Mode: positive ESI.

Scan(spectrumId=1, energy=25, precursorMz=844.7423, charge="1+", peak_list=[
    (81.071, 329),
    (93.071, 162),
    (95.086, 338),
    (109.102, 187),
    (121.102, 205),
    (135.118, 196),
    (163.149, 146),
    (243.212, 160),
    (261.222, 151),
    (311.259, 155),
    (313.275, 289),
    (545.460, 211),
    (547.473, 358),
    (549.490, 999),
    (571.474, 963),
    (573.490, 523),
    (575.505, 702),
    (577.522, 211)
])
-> triacylglycerol; TG 50:4; C53H94O6; [M+NH4]+. Elutes at 16.3 min.
Fragment ions: m/z 81.071 C6H9+; m/z 93.071 C7H9+; m/z 95.086 C7H11+; m/z 109.102 C8H13+; m/z 121.102 C9H13+; m/z 135.118 C10H15+; m/z 163.149 C12H19+; m/z 243.212 C18H27+; m/z 545.460 C35H61O4+; m/z 573.490 C37H65O4+; m/z 577.522 C37H69O4+

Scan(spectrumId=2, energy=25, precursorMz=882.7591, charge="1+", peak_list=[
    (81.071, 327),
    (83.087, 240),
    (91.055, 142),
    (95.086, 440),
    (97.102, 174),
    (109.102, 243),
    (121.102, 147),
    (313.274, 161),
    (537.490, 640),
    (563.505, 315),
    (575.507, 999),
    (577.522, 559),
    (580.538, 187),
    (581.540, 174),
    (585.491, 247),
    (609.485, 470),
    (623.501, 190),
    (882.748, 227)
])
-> Likely formula C56H96O6 ([M+NH4]+, ion C56H100NO6+). Class: Glycerolipids. Elutes at 16.3 min.
Fragment ions: m/z 81.071 C6H9+; m/z 83.087 C6H11+; m/z 91.055 C7H7+; m/z 95.086 C7H11+; m/z 97.102 C7H13+; m/z 109.102 C8H13+; m/z 121.102 C9H13+; m/z 575.507 C37H67O4+; m/z 577.522 C37H69O4+; m/z 585.491 C38H65O4+

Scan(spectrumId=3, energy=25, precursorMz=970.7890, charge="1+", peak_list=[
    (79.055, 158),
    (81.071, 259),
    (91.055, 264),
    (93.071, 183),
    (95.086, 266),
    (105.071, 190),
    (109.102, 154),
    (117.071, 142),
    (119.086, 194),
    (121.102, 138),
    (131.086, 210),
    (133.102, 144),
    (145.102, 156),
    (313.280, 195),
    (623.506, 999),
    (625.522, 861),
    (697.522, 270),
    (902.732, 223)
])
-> Ion formula C63H104NO6+; adduct and structure open. Class: Glycerolipids. Elutes at 16.3 min.
Fragment ions: m/z 79.055 C6H7+; m/z 81.071 C6H9+; m/z 91.055 C7H7+; m/z 93.071 C7H9+; m/z 95.086 C7H11+; m/z 105.071 C8H9+; m/z 109.102 C8H13+; m/z 117.071 C9H9+; m/z 119.086 C9H11+; m/z 121.102 C9H13+; m/z 131.086 C10H11+; m/z 133.102 C10H13+; m/z 145.102 C11H13+; m/z 313.280 C22H35N+•; m/z 623.506 C41H67O4+; m/z 625.522 C41H69O4+; m/z 902.732 C58H96NO6+ (loss of C5H8)

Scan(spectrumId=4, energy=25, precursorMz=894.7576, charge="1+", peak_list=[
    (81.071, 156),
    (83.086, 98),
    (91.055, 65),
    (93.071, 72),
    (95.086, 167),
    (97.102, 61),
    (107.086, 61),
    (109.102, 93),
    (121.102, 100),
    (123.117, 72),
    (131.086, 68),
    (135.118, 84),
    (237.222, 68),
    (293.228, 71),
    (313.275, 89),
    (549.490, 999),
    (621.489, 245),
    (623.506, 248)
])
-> triacylglycerol; TG 54:7; C57H96O6; [M+NH4]+. Elutes at 16.2 min.
Fragment ions: m/z 81.071 C6H9+; m/z 83.086 C6H11+; m/z 91.055 C7H7+; m/z 93.071 C7H9+; m/z 95.086 C7H11+; m/z 97.102 C7H13+; m/z 107.086 C8H11+; m/z 109.102 C8H13+; m/z 121.102 C9H13+; m/z 123.117 C9H15+; m/z 131.086 C10H11+; m/z 135.118 C10H15+; m/z 237.222 C16H29O+; m/z 293.228 C22H29+; m/z 313.275 C19H37O3+; m/z 623.506 C41H67O4+

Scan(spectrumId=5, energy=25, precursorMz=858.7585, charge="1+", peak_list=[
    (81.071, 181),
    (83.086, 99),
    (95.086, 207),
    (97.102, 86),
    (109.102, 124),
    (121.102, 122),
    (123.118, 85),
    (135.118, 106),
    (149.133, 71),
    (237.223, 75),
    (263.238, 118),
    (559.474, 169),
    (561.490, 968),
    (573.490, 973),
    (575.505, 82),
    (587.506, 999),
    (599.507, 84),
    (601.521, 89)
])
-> triacylglycerol; TG 51:4; C54H96O6; [M+NH4]+. Elutes at 16.3 min.
Fragment ions: m/z 81.071 C6H9+; m/z 83.086 C6H11+; m/z 95.086 C7H11+; m/z 97.102 C7H13+; m/z 109.102 C8H13+; m/z 121.102 C9H13+; m/z 123.118 C9H15+; m/z 135.118 C10H15+; m/z 149.133 C11H17+; m/z 237.223 C16H29O+; m/z 263.238 C18H31O+; m/z 599.507 C39H67O4+

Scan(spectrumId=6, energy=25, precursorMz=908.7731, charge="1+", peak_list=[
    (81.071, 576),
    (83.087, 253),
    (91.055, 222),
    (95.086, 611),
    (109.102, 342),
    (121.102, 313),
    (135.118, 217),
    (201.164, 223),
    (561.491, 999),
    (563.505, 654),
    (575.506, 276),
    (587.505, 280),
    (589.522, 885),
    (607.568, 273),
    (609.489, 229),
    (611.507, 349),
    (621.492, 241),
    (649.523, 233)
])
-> [M+NH4]+ of TG 55:7, C58H98O6 (rule-based lipid annotation). Elutes at 16.3 min.
Fragment ions: m/z 81.071 C6H9+; m/z 83.087 C6H11+; m/z 91.055 C7H7+; m/z 95.086 C7H11+; m/z 109.102 C8H13+; m/z 121.102 C9H13+; m/z 135.118 C10H15+; m/z 561.491 C36H65O4+; m/z 575.506 C37H67O4+; m/z 589.522 C38H69O4+; m/z 611.507 C40H67O4+; m/z 621.492 C41H65O4+; m/z 649.523 C43H69O4+

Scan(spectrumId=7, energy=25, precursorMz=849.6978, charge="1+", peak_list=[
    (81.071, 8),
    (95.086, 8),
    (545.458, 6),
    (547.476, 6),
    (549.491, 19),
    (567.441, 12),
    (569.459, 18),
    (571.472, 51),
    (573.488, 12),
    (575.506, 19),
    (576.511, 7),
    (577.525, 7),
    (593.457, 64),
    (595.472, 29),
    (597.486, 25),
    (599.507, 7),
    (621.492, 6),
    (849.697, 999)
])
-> Ion formula probably C53H94NaO6+. Elutes at 16.3 min.
Fragment ions: m/z 81.071 C6H9+; m/z 95.086 C7H11+; m/z 545.458 C33H62NaO4+; m/z 573.488 C35H66NaO4+; m/z 577.525 C37H69O4+; m/z 593.457 C37H62NaO4+; m/z 621.492 C39H66NaO4+; m/z 849.697 C53H94NaO6+ (precursor)

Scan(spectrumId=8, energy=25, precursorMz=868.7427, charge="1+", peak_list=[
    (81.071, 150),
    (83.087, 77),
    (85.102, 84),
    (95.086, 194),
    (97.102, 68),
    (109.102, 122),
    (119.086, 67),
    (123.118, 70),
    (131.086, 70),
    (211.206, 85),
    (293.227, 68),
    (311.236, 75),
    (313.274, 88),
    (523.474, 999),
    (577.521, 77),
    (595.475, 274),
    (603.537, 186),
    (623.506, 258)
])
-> triacylglycerol; TG 52:6; C55H94O6; [M+NH4]+. Elutes at 16.2 min.
Fragment ions: m/z 81.071 C6H9+; m/z 83.087 C6H11+; m/z 85.102 C6H13+; m/z 95.086 C7H11+; m/z 97.102 C7H13+; m/z 109.102 C8H13+; m/z 119.086 C9H11+; m/z 123.118 C9H15+; m/z 131.086 C10H11+; m/z 595.475 C39H63O4+; m/z 603.537 C39H71O4+; m/z 623.506 C41H67O4+

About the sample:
Organism or sample type: Mus musculus
MS platform: Thermo Q Exactive Plus Orbitrap
Study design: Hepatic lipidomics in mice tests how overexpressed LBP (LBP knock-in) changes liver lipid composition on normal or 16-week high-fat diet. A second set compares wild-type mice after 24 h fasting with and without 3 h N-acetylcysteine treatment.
This injection: method: positive mode, reversed phase C18; material: liver; genotype: LBP overexpression knock-in (LBP KI/KI); time: 16 weeks; treatment: high-fat diet
Title: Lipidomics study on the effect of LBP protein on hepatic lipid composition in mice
